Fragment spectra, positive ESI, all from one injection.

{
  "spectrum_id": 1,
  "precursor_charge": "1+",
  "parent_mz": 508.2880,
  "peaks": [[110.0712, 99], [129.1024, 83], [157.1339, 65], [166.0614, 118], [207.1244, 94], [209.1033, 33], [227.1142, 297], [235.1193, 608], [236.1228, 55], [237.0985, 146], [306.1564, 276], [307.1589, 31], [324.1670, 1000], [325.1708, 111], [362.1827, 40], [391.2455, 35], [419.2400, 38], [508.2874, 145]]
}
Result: C23H38N7O6+; most likely C23H37N7O6 as [M+H]+. No structure assigned. Estimated probability 0.99. tR 1.3 min.
Peaks: 110.0712: C5H8N3+; 157.1339: C8H17N2O+; 166.0614: C7H8N3O2+; 207.1244: C10H15N4O+; 227.1142: C9H15N4O3+; 235.1193: C11H15N4O2+; 237.0985: C10H13N4O3+; 306.1564: C14H20N5O3+; 324.1670: C14H22N5O4+; 508.2874: C23H38N7O6+ precursor
Structure candidates for C23H37N7O6 [M+H]+, most likely first: CC(C)CC(NC(=O)C(C)N)C(=O)N1CCCC1C(=O)NC(Cc1c[nH]cn1)C(=O)NC(C)C(=O)O, p=18%; CCC(C)C(NC(=O)C(C)N)C(=O)N1CCCC1C(=O)NC(Cc1cnc[nH]1)C(=O)NC(C)C(=O)O (in silico), p=3%; something else, p=79%

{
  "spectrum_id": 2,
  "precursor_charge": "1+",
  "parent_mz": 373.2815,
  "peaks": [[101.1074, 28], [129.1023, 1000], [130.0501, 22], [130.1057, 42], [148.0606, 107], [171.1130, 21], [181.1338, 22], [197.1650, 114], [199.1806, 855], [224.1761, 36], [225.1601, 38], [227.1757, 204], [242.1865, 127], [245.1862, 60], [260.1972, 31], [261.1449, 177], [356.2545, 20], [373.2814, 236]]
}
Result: Ion formula C18H37N4O4+; adduct and structure open. Estimated probability 1.00. tR 1.5 min.
Peaks: 148.0606: C5H10NO4+; 197.1650: C11H21N2O+; 199.1806: C11H23N2O+; 227.1757: C12H23N2O2+; 242.1865: C12H24N3O2+; 245.1862: C12H25N2O3+; 373.2814: C18H37N4O4+ precursor

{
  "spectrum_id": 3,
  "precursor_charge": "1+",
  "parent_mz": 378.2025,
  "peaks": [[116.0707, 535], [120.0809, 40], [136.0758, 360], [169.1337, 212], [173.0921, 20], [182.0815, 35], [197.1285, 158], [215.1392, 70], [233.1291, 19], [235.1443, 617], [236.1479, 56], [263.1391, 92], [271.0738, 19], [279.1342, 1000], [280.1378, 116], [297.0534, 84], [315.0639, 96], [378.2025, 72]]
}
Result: C19H28N3O5+; most likely C19H27N3O5 as [M+H]+. No structure assigned. Class: Carboxylic acids and derivatives. Estimated probability 0.98. tR 1.6 min.
Peaks: 116.0707: C5H10NO2+; 136.0758: C8H10NO+; 169.1337: C9H17N2O+; 197.1285: C10H17N2O2+; 215.1392: C10H19N2O3+; 235.1443: C13H19N2O2+; 263.1391: C14H19N2O3+; 279.1342: C14H19N2O4+ (C5H9NO lost); 378.2025: C19H28N3O5+ precursor
Structure candidates for C19H27N3O5 [M+H]+, most likely first: Val-Tyr-Pro, CC(C)C(N)C(=O)NC(Cc1ccc(O)cc1)C(=O)N1CCCC1C(=O)O, p=12%; Val-Pro-Tyr, CC(C)C(N)C(=O)N1CCCC1C(=O)NC(Cc1ccc(O)cc1)C(=O)O, p=7%; something else, p=81%

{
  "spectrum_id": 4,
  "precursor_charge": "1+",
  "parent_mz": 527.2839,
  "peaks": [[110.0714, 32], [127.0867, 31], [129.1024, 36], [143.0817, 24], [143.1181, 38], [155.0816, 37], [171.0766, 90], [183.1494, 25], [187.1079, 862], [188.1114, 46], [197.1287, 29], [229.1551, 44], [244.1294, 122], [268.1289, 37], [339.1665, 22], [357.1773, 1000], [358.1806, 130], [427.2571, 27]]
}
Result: C23H39N6O8+; most likely C23H38N6O8 as [M+H]+. No structure assigned. Estimated probability 0.95. tR 1.6 min.
Peaks: 171.0766: C7H11N2O3+; 187.1079: C8H15N2O3+; 229.1551: C11H21N2O3+; 244.1294: C10H18N3O4+; 357.1773: C15H25N4O6+
Structure candidates for C23H38N6O8 [M+H]+, most likely first: CC(C)CC(NC(=O)CN)C(=O)N1CC(O)CC1C(=O)NCC(=O)N1CCCC1C(=O)NC(C)C(=O)O (in silico), p=8%; CCC(C)C(NC(=O)CN)C(=O)N1CC(O)CC1C(=O)NCC(=O)N1CCCC1C(=O)NC(C)C(=O)O (in silico), p=4%; something else, p=88%

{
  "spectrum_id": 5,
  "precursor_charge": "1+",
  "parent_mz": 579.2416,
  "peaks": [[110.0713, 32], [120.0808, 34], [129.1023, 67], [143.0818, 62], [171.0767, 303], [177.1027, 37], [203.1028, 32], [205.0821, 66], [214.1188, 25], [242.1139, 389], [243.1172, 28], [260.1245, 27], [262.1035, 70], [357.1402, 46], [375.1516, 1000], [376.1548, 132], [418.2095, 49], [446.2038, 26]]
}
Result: C25H35N6O10+; most likely C25H34N6O10 as [M+H]+. No structure assigned. Class: Carboxylic acids and derivatives. Estimated probability 0.92. tR 1.7 min.
Peaks: 143.0818: C6H11N2O2+; 171.0767: C7H11N2O3+; 205.0821: C7H13N2O5+; 242.1139: C10H16N3O4+; 262.1035: C9H16N3O6+; 357.1402: C14H21N4O7+; 375.1516: C14H23N4O8+; 418.2095: C20H28N5O5+
Structure candidates for C25H34N6O10 [M+H]+, most likely first: CC(NC(=O)CNC(=O)C1CC(O)CN1C(=O)C(Cc1ccccc1)NC(=O)CN)C(=O)NC(CC(=O)O)C(=O)O (in silico), p=22%; something else, p=78%

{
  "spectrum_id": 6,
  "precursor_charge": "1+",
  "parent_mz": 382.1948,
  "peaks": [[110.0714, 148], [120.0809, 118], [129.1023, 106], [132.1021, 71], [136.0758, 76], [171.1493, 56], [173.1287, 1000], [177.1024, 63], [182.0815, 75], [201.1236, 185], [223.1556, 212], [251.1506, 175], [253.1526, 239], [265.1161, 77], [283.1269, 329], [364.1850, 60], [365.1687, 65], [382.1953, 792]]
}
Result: C16H29N3NaO6+; most likely C16H29N3O6 as [M+Na]+. No structure assigned. Estimated probability 0.97. tR 1.7 min.
Peaks: 110.0714: C5H8N3+; 132.1021: C6H14NO2+; 136.0758: C8H10NO+; 171.1493: C9H19N2O+; 173.1287: C8H17N2O2+; 177.1024: C10H13N2O+; 182.0815: C9H12NO3+; 201.1236: C9H17N2O3+; 253.1526: C11H22N2NaO3+; 265.1161: C11H18N2NaO4+; 283.1269: C11H20N2NaO5+ (C5H9NO lost); 364.1850: C16H27N3NaO5+ (H2O lost); 365.1687: C16H26N2NaO6+ (NH3 lost); 382.1953: C16H29N3NaO6+ precursor

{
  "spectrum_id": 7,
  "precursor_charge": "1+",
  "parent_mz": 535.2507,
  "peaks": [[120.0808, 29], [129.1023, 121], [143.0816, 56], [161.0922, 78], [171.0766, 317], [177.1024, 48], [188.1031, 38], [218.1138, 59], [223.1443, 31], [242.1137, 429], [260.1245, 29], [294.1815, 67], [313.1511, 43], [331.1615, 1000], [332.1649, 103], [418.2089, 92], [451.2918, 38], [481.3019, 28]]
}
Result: C24H35N6O8+; most likely C24H34N6O8 as [M+H]+. No structure assigned. Estimated probability 0.98. tR 1.8 min.
Peaks: 143.0816: C6H11N2O2+; 161.0922: C6H13N2O3+; 171.0766: C7H11N2O3+; 177.1024: C10H13N2O+; 218.1138: C8H16N3O4+; 242.1137: C10H16N3O4+; 294.1815: C15H24N3O3+; 313.1511: C13H21N4O5+; 331.1615: C13H23N4O6+; 418.2089: C20H28N5O5+

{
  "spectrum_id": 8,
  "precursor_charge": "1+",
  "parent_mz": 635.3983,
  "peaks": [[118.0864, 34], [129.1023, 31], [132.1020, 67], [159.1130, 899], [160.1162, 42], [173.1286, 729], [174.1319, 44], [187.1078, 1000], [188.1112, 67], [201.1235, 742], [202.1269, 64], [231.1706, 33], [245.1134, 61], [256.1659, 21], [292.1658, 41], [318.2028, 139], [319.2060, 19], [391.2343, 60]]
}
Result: Ion formula C28H55N6O10+; adduct and structure open. Estimated probability 0.98. tR 1.8 min.
Peaks: 132.1020: C6H14NO2+; 159.1130: C7H15N2O2+; 173.1286: C8H17N2O2+; 187.1078: C8H15N2O3+; 201.1235: C9H17N2O3+; 245.1134: C10H17N2O5+; 292.1658: C15H22N3O3+; 318.2028: C14H28N3O5+; 391.2343: C19H35O8+

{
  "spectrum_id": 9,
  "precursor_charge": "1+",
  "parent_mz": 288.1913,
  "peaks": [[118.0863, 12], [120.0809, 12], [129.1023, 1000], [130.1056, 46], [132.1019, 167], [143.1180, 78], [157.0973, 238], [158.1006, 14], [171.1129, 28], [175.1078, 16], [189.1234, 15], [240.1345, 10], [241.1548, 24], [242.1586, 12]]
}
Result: C13H26N3O4+; most likely C13H25N3O4 as [M+H]+. No structure assigned. Estimated probability 0.96. tR 1.9 min.
Peaks: 132.1019: C6H14NO2+; 143.1180: C7H15N2O+; 157.0973: C7H13N2O2+
Structure candidates for C13H25N3O4 [M+H]+, most likely first: Gly-Val-Leu, CC(C)CC(NC(=O)C(NC(=O)CN)C(C)C)C(=O)O, p=32%; Gly-Val-Ile, CCC(C)C(NC(=O)C(NC(=O)CN)C(C)C)C(=O)O, p=7%; something else, p=61%

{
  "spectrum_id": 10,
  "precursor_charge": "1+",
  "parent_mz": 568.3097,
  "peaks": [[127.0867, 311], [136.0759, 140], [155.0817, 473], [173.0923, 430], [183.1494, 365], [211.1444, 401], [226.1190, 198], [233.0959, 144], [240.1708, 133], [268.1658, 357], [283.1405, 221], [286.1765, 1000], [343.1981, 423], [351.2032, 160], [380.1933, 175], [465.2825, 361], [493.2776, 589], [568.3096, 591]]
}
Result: C25H42N7O8+; most likely C25H41N7O8 as [M+H]+. No structure assigned. Estimated probability 0.95. tR 1.9 min.
Peaks: 127.0867: C6H11N2O+; 136.0759: C8H10NO+; 155.0817: C7H11N2O2+; 173.0923: C7H13N2O3+; 183.1494: C10H19N2O+; 211.1444: C11H19N2O2+; 226.1190: C10H16N3O3+; 233.0959: C17H13O+; 240.1708: C12H22N3O2+; 268.1658: C13H22N3O3+; 283.1405: C12H19N4O4+; 286.1765: C13H24N3O4+; 343.1981: C15H27N4O5+; 351.2032: C17H27N4O4+; 380.1933: C17H26N5O5+; 465.2825: C22H37N6O5+; 493.2776: C23H37N6O6+ (C2H5NO2 lost); 568.3096: C25H42N7O8+ precursor

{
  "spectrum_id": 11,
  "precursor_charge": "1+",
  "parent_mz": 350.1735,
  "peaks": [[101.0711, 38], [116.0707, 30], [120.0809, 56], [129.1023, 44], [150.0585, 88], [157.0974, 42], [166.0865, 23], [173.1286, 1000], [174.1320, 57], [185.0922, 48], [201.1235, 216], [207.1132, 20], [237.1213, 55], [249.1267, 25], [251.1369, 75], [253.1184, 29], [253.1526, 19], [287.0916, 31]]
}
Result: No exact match. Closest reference: Leu-met, CSCCC(NC(=O)C(N)CC(C)C)C(=O)O ([M+H]+ 263.1424), shifted by +87.0320 (+C3H5NO2). Likely C14H27N3O5S, observed as [M+H]+. The formula is firmer than the structure. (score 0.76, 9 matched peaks). tR 1.9 min.
Peaks: 116.0707: C5H10NO2+; 150.0585: C5H12NO2S+; 157.0974: C7H13N2O2+; 173.1286: C8H17N2O2+; 207.1132: C11H15N2O2+

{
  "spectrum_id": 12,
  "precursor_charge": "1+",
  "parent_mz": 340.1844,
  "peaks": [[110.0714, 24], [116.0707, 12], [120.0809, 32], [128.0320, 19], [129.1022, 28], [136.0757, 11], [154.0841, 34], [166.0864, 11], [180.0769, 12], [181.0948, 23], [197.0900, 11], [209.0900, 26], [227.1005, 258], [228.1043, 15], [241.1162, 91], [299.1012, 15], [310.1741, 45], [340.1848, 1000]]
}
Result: C14H27N3NaO5+; most likely C14H27N3O5 as [M+Na]+. No structure assigned. Estimated probability 0.99. tR 1.9 min.
Peaks: 110.0714: C5H8N3+; 116.0707: C5H10NO2+; 128.0320: C3H7NNaO3+; 136.0757: C8H10NO+; 154.0841: C6H13NNaO2+; 166.0864: C9H12NO2+; 180.0769: C8H10N3O2+; 181.0948: C7H14N2NaO2+; 197.0900: C7H14N2NaO3+; 209.0900: C8H14N2NaO3+; 227.1005: C8H16N2NaO4+; 241.1162: C9H18N2NaO4+ (C5H9NO lost); 310.1741: C13H25N3NaO4+ (CH2O lost); 340.1848: C14H27N3NaO5+ precursor

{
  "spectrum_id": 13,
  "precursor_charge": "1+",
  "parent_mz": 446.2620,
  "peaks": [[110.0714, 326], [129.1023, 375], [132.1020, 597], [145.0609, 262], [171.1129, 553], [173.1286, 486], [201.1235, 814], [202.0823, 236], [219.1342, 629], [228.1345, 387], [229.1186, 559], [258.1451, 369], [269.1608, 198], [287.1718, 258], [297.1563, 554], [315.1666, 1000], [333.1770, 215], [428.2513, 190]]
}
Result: C19H36N5O7+; most likely C19H35N5O7 as [M+H]+. No structure assigned. Estimated probability 0.96. tR 2.0 min.
Peaks: 110.0714: C5H8N3+; 132.1020: C6H14NO2+; 145.0609: C5H9N2O3+; 171.1129: C8H15N2O2+; 173.1286: C8H17N2O2+; 201.1235: C9H17N2O3+; 202.0823: C7H12N3O4+; 219.1342: C9H19N2O4+; 228.1345: C10H18N3O3+; 229.1186: C10H17N2O4+; 258.1451: C11H20N3O4+; 269.1608: C12H21N4O3+; 287.1718: C12H23N4O4+; 297.1563: C13H21N4O4+; 315.1666: C13H23N4O5+; 333.1770: C13H25N4O6+; 428.2513: C19H34N5O6+ (H2O lost)

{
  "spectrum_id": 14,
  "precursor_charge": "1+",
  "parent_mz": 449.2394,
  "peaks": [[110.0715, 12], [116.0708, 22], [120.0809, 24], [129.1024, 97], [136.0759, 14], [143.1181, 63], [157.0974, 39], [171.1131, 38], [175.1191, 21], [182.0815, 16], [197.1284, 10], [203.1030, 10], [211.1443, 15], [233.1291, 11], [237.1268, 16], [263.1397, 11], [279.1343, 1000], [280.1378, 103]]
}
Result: C22H33N4O6+; most likely C22H32N4O6 as [M+H]+. No structure assigned. Estimated probability 0.98. tR 2.1 min.
Peaks: 143.1181: C7H15N2O+; 279.1343: C14H19N2O4+
Structure candidates for C22H32N4O6 [M+H]+, most likely first: CCC(C)C(NC(=O)CN)C(=O)N1CCCC1C(=O)NC(Cc1ccc(O)cc1)C(=O)O (in silico), p=17%; CC(N)C(=O)NC(C(=O)N1CCCC1C(=O)NC(Cc1ccc(O)cc1)C(=O)O)C(C)C (in silico), p=3%; CC(C)CC(NC(=O)CN)C(=O)N1CCCC1C(=O)NC(Cc1ccc(O)cc1)C(=O)O (in silico), p=3%; something else, p=77%

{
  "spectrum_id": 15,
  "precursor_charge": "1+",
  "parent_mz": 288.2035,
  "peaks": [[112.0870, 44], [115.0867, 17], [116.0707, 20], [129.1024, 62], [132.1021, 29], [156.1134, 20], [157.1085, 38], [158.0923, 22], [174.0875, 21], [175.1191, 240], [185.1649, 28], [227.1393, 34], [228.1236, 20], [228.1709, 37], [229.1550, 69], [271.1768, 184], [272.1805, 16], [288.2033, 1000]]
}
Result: Ion formula C12H26N5O3+; adduct and structure open. Estimated probability 1.00. tR 2.1 min.
Peaks: 112.0870: C5H10N3+; 115.0867: C5H11N2O+; 116.0707: C5H10NO2+; 132.1021: C6H14NO2+; 156.1134: C7H14N3O+; 157.1085: C6H13N4O+; 158.0923: C6H12N3O2+; 174.0875: C6H12N3O3+; 175.1191: C6H15N4O2+; 185.1649: C10H21N2O+; 227.1393: C11H19N2O3+ (CH7N3 lost); 228.1709: C11H22N3O2+ (CH4N2O lost); 229.1550: C11H21N2O3+ (CH5N3 lost); 271.1768: C12H23N4O3+ (NH3 lost); 288.2033: C12H26N5O3+ precursor

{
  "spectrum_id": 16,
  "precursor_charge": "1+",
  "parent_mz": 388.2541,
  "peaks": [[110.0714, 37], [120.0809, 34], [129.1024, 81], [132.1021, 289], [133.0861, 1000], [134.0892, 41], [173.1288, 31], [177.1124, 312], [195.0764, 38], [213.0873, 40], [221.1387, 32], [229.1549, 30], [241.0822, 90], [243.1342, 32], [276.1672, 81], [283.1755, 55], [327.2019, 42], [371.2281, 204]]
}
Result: Ion formula C16H38NO9+; adduct and structure open. Estimated probability 1.00. tR 2.2 min.
Peaks: 133.0861: C6H13O3+; 177.1124: C8H17O4+; 283.1755: C12H27O7+; 327.2019: C14H31O8+ (C2H7NO lost); 371.2281: C16H35O9+ (NH3 lost)

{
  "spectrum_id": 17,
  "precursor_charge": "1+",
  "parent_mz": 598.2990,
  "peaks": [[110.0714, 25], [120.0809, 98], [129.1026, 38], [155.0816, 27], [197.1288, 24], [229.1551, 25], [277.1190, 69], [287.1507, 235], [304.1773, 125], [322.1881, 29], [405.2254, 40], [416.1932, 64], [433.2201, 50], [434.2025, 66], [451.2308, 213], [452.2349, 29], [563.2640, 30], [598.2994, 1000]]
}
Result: C29H40N7O7+; most likely C29H39N7O7 as [M+H]+. No structure assigned. Estimated probability 0.99. tR 2.3 min.
Peaks: 110.0714: C5H8N3+; 155.0816: C7H11N2O2+; 197.1288: C10H17N2O2+; 229.1551: C11H21N2O3+; 287.1507: C15H19N4O2+; 304.1773: C15H22N5O2+; 322.1881: C15H24N5O3+; 405.2254: C19H29N6O4+; 416.1932: C20H26N5O5+; 433.2201: C20H29N6O5+; 434.2025: C20H28N5O6+; 451.2308: C20H31N6O6+; 563.2640: C29H35N6O6+ (H2O + NH3 lost); 598.2994: C29H40N7O7+ precursor
Structure candidates for C29H39N7O7 [M+H]+, most likely first: N=C(N)NCCCC(NC(=O)C(N)Cc1ccccc1)C(=O)NC(CCC(=O)O)C(=O)NC(Cc1ccccc1)C(=O)O (in silico), p=17%; something else, p=83%

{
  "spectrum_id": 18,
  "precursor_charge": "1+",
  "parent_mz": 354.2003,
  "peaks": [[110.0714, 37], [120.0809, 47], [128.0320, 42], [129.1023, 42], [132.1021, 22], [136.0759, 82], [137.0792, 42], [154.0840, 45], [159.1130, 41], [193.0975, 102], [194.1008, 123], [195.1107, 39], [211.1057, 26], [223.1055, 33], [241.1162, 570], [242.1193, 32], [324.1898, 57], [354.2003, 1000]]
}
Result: C15H29N3NaO5+; most likely C15H29N3O5 as [M+Na]+. No structure assigned. Estimated probability 0.96. tR 2.3 min.
Peaks: 110.0714: C5H8N3+; 128.0320: C3H7NNaO3+; 136.0759: C8H10NO+; 154.0840: C6H13NNaO2+; 159.1130: C7H15N2O2+; 193.0975: C10H13N2O2+; 195.1107: C8H16N2NaO2+; 211.1057: C8H16N2NaO3+; 223.1055: C9H16N2NaO3+; 241.1162: C9H18N2NaO4+; 324.1898: C14H27N3NaO4+ (CH2O lost); 354.2003: C15H29N3NaO5+ precursor

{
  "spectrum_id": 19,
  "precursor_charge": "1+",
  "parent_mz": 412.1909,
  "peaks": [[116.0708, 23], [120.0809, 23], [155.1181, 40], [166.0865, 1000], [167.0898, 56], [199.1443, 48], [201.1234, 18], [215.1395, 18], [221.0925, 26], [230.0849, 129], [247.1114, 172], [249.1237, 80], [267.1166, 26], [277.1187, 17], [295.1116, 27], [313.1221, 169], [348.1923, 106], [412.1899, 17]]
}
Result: C19H30N3O5S+; most likely C19H29N3O5S as [M+H]+. No structure assigned. Class: Polypeptides. Estimated probability 0.99. tR 2.3 min.
Peaks: 155.1181: C8H15N2O+; 166.0865: C9H12NO2+; 199.1443: C10H19N2O2+; 230.0849: C10H16NO3S+; 249.1237: C13H17N2O3+; 313.1221: C14H21N2O4S+ (C5H9NO lost); 348.1923: C18H26N3O4+ (CH4OS lost); 412.1899: C19H30N3O5S+ precursor
Structure candidates for C19H29N3O5S [M+H]+, most likely first: CC(C)C(N)C(=O)NC(CCS(C)=O)C(=O)NC(Cc1ccccc1)C(=O)O (in silico), p=10%; something else, p=90%

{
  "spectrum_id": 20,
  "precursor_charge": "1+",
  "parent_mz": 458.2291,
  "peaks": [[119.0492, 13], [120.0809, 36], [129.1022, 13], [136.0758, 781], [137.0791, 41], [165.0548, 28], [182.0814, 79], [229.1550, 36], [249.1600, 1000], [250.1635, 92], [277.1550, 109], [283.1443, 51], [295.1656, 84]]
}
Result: C24H32N3O6+; most likely C24H31N3O6 as [M+H]+. No structure assigned. Estimated probability 1.00. tR 2.5 min.
Peaks: 136.0758: C8H10NO+; 182.0814: C9H12NO3+; 249.1600: C14H21N2O2+; 277.1550: C15H21N2O3+; 283.1443: C17H19N2O2+; 295.1656: C15H23N2O4+

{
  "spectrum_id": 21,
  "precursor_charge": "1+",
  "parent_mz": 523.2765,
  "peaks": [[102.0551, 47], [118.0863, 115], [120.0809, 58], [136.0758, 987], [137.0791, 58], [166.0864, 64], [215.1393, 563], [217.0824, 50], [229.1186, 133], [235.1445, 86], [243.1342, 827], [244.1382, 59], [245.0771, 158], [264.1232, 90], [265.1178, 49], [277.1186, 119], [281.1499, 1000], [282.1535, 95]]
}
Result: C25H39N4O8+; most likely C25H38N4O8 as [M+H]+. No structure assigned. Estimated probability 0.96. tR 2.5 min.
Peaks: 102.0551: C4H8NO2+; 118.0863: C5H12NO2+; 136.0758: C8H10NO+; 166.0864: C9H12NO2+; 215.1393: C10H19N2O3+; 217.0824: C8H13N2O5+; 229.1186: C10H17N2O4+; 235.1445: C13H19N2O2+; 243.1342: C11H19N2O4+; 245.0771: C9H13N2O6+; 264.1232: C14H18NO4+; 265.1178: C13H17N2O4+; 277.1186: C14H17N2O4+; 281.1499: C14H21N2O4+

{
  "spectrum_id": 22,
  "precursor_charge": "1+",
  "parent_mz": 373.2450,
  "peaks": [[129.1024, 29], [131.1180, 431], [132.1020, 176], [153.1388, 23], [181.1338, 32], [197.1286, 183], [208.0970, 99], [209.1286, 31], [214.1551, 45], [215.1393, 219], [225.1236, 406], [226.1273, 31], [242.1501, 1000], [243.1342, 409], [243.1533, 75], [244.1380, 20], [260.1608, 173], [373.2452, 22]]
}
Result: C17H33N4O5+; most likely C17H32N4O5 as [M+H]+. No structure assigned. Estimated probability 1.00. tR 2.5 min.
Peaks: 131.1180: C6H15N2O+; 132.1020: C6H14NO2+; 197.1286: C10H17N2O2+; 214.1551: C10H20N3O2+; 215.1393: C10H19N2O3+; 225.1236: C11H17N2O3+; 242.1501: C11H20N3O3+; 243.1342: C11H19N2O4+; 260.1608: C11H22N3O4+; 373.2452: C17H33N4O5+ precursor

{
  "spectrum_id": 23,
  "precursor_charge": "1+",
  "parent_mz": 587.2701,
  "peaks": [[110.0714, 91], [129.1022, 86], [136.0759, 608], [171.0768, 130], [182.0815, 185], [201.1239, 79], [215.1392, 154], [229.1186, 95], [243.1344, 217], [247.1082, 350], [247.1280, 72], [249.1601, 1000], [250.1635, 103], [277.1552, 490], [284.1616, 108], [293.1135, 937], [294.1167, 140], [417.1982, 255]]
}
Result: C29H39N4O9+; most likely C29H38N4O9 as [M+H]+. No structure assigned. Estimated probability 0.98. tR 2.6 min.
Peaks: 110.0714: C5H8N3+; 136.0759: C8H10NO+; 171.0768: C7H11N2O3+; 182.0815: C9H12NO3+; 201.1239: C9H17N2O3+; 215.1392: C10H19N2O3+; 229.1186: C10H17N2O4+; 243.1344: C11H19N2O4+; 247.1082: C13H15N2O3+; 249.1601: C14H21N2O2+; 277.1552: C15H21N2O3+; 284.1616: C13H22N3O4+; 293.1135: C14H17N2O5+; 417.1982: C17H29N4O8+

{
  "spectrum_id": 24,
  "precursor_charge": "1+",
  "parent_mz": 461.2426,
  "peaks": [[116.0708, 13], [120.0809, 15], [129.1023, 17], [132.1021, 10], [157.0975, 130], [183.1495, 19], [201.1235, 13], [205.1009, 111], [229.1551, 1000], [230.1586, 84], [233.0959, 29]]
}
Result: Ion formula C20H37N4O6S+; adduct and structure open. Class: Carboxylic acids and derivatives. Estimated probability 0.99. tR 2.6 min.
Peaks: 157.0975: C7H13N2O2+; 229.1551: C11H21N2O3+

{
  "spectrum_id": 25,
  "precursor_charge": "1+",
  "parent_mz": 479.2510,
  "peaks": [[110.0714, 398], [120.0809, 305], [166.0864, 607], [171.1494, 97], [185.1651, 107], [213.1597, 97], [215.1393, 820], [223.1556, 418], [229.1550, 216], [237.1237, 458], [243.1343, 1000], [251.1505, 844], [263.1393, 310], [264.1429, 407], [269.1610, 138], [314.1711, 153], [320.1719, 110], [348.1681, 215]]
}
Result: C23H35N4O7+; most likely C23H34N4O7 as [M+H]+. No structure assigned. Estimated probability 0.98. tR 2.6 min.
Peaks: 110.0714: C5H8N3+; 166.0864: C9H12NO2+; 171.1494: C9H19N2O+; 185.1651: C10H21N2O+; 213.1597: C11H21N2O2+; 215.1393: C10H19N2O3+; 223.1556: C11H19N4O+; 229.1550: C11H21N2O3+; 237.1237: C12H17N2O3+; 243.1343: C11H19N2O4+; 251.1505: C12H19N4O2+; 263.1393: C14H19N2O3+; 269.1610: C12H21N4O3+; 314.1711: C14H24N3O5+; 320.1719: C14H26NO7+; 348.1681: C18H24N2O5+•

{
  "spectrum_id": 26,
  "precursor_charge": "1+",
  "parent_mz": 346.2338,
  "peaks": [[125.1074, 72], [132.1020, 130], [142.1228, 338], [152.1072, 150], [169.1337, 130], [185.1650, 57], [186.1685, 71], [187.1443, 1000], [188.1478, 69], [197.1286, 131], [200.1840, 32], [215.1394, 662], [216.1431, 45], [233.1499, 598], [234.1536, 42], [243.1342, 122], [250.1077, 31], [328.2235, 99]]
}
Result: C16H32N3O5+; most likely C16H31N3O5 as [M+H]+. No structure assigned. Estimated probability 1.00. tR 2.7 min.
Peaks: 125.1074: C7H13N2+; 132.1020: C6H14NO2+; 142.1228: C8H16NO+; 152.1072: C9H14NO+; 169.1337: C9H17N2O+; 185.1650: C10H21N2O+; 187.1443: C9H19N2O2+; 197.1286: C10H17N2O2+; 215.1394: C10H19N2O3+; 233.1499: C10H21N2O4+; 243.1342: C11H19N2O4+; 328.2235: C16H30N3O4+ (H2O lost)

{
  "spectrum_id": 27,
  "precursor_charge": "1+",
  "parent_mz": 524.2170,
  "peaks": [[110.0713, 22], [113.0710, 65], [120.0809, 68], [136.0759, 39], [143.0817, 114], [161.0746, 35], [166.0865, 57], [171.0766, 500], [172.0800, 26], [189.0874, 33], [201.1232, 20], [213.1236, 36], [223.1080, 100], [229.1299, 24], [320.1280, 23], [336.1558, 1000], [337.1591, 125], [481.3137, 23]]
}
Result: C23H34N5O7S+; most likely C23H33N5O7S as [M+H]+. No structure assigned. Estimated probability 0.97. tR 2.7 min.
Peaks: 113.0710: C5H9N2O+; 143.0817: C6H11N2O2+; 166.0865: C9H12NO2+; 171.0766: C7H11N2O3+; 223.1080: C11H15N2O3+; 336.1558: C16H22N3O5+
Structure candidates for C23H33N5O7S [M+H]+, most likely first: CSCCC(NC(=O)CN)C(=O)N1CC(O)CC1C(=O)NCC(=O)NC(Cc1ccccc1)C(=O)O (in silico), p=17%; something else, p=83%

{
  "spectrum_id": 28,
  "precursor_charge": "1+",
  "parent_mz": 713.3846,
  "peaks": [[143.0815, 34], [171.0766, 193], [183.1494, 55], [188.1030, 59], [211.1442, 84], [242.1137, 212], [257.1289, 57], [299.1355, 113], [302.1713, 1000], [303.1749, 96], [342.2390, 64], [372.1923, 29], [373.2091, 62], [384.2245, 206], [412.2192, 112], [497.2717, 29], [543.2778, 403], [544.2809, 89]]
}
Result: Ion formula C34H54N6NaO9+; adduct and structure open. This ion alone may not settle the call. Estimated probability 0.94. tR 2.7 min.
Peaks: 171.0766: C7H11N2O3+; 183.1494: C10H19N2O+; 188.1030: C7H14N3O3+; 211.1442: C11H19N2O2+; 242.1137: C10H16N3O4+; 257.1289: C15H17N2O2+; 299.1355: C12H19N4O5+; 302.1713: C13H24N3O5+; 342.2390: C17H32N3O4+; 412.2192: C18H30N5O6+

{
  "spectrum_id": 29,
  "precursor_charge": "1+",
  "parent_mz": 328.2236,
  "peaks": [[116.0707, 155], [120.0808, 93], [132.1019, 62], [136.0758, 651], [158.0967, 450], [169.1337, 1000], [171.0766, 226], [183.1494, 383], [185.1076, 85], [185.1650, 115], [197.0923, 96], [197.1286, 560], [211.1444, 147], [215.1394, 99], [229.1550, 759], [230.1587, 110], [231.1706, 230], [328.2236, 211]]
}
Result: C16H30N3O4+; most likely C16H29N3O4 as [M+H]+. No structure assigned. Estimated probability 1.00. tR 2.8 min.
Peaks: 116.0707: C5H10NO2+; 132.1019: C6H14NO2+; 136.0758: C8H10NO+; 158.0967: C11H12N+; 169.1337: C9H17N2O+; 171.0766: C7H11N2O3+; 183.1494: C10H19N2O+; 185.1650: C10H21N2O+; 197.0923: C9H13N2O3+; 197.1286: C10H17N2O2+; 211.1444: C11H19N2O2+; 215.1394: C10H19N2O3+; 229.1550: C11H21N2O3+ (C5H9NO lost); 231.1706: C11H23N2O3+ (C5H7NO lost); 328.2236: C16H30N3O4+ precursor

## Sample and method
Organism: Mitsuaria sp. PDC51
Acquired on: Q Exactive
Run details: medium: R2A; extract: methanol-water (1:1); strain: Mitsuaria sp. PDC51; method: C18 reverse phase, positive mode, Q Exactive; material: culture supernatant
Study: Populus trees 153 microbial isolates
Accession: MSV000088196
